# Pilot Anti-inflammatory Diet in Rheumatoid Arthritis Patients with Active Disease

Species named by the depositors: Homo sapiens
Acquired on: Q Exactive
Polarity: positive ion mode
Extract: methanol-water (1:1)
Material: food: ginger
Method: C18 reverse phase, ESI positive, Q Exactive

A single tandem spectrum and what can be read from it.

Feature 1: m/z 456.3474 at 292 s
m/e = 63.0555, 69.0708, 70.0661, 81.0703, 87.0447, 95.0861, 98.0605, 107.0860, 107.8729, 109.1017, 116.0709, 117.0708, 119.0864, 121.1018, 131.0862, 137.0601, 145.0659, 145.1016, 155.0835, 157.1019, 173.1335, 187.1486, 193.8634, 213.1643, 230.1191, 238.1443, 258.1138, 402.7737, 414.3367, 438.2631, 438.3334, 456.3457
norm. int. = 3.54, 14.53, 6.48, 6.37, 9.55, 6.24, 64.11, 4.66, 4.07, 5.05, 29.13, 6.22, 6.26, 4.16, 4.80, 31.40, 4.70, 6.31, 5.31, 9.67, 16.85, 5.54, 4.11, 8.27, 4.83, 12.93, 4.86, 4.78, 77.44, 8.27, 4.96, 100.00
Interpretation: The ion is C29H46NO3+.
Annotated peaks: 69.0708 C5H9+ | 70.0661 C4H8N+ | 81.0703 C6H9+ | 87.0447 C4H7O2+ | 95.0861 C7H11+ | 98.0605 C5H8NO+ | 107.0860 C8H11+ | 109.1017 C8H13+ | 116.0709 C5H10NO2+ | 117.0708 C9H9+ | 119.0864 C9H11+ | 121.1018 C9H13+ | 131.0862 C10H11+ | 145.0659 C10H9O+ | 145.1016 C11H13+ | 157.1019 C12H13+ | 173.1335 C13H17+ | 187.1486 C14H19+ | 213.1643 C16H21+ | 238.1443 C13H20NO3+ | 258.1138 C15H16NO3+ (C14H30 lost) | 414.3367 C27H44NO2+ (C2H2O lost) | 456.3457 C29H46NO3+ (precursor)
